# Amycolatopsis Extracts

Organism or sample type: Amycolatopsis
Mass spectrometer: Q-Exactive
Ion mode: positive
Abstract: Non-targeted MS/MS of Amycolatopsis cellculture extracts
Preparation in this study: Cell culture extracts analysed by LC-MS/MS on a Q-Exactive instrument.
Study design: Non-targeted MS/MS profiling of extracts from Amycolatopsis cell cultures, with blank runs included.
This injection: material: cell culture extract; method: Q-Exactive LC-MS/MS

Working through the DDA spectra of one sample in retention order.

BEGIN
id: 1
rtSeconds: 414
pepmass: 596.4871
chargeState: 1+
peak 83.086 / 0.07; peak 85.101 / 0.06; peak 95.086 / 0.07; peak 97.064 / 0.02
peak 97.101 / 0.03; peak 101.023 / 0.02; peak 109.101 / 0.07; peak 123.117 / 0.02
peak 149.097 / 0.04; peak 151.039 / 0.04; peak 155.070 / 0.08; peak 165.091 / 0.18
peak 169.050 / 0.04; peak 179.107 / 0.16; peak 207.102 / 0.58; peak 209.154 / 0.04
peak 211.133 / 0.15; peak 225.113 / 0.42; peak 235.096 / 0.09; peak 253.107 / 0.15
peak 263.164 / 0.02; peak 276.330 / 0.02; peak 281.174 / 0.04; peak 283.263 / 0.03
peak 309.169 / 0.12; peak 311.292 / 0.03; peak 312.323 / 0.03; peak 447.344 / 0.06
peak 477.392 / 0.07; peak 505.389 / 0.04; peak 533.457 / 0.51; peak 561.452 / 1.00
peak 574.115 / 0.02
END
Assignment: C35H66NO6+; most likely C35H62O6 as [M+NH4]+. No structure assigned.
Peak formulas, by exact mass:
m/z 83.086 C6H11+
m/z 85.101 C6H13+
m/z 95.086 C7H11+
m/z 109.101 C8H13+
m/z 151.039 C8H7O3+
m/z 155.070 C8H11O3+
m/z 165.091 C10H13O2+
m/z 179.107 C11H15O2+
m/z 207.102 C12H15O3+
m/z 209.154 C13H21O2+
m/z 211.133 C12H19O3+
m/z 225.113 C12H17O4+
m/z 235.096 C13H15O4+
m/z 253.107 C13H17O5+
m/z 281.174 C16H25O4+
m/z 309.169 C17H25O5+
m/z 477.392 C30H53O4+
m/z 533.457 C34H61O4+ (CH5NO2 lost)
m/z 561.452 C35H61O5+ (H2O + NH3 lost)

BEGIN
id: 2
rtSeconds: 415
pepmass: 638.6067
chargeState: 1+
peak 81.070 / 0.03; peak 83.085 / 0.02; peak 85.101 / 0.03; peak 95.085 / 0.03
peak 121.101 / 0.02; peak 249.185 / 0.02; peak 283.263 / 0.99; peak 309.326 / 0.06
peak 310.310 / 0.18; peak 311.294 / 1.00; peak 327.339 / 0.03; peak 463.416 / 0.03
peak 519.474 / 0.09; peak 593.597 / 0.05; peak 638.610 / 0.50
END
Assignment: Ion formula C40H80NO4+; adduct and structure open.
Peak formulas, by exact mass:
m/z 283.263 C18H35O2+
m/z 310.310 C20H40NO+
m/z 311.294 C20H39O2+
m/z 638.610 C40H80NO4+ precursor

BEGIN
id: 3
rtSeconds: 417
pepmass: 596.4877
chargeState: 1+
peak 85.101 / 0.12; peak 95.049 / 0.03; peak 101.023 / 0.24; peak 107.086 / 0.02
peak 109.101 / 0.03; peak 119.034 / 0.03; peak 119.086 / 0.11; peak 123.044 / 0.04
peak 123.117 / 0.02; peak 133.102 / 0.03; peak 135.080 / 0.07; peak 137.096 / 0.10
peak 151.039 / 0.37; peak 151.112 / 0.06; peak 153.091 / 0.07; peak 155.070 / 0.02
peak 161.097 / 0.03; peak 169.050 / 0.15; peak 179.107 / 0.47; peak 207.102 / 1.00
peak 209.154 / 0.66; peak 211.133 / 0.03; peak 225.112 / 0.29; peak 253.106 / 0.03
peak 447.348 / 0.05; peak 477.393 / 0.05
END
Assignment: C35H66NO6+; most likely C35H62O6 as [M+NH4]+. No structure assigned.
Peak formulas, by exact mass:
m/z 85.101 C6H13+
m/z 101.023 C4H5O3+
m/z 119.086 C9H11+
m/z 135.080 C9H11O+
m/z 137.096 C9H13O+
m/z 151.039 C8H7O3+
m/z 151.112 C10H15O+
m/z 153.091 C9H13O2+
m/z 169.050 C8H9O4+
m/z 179.107 C11H15O2+
m/z 207.102 C12H15O3+
m/z 209.154 C13H21O2+
m/z 225.112 C12H17O4+
m/z 477.393 C30H53O4+
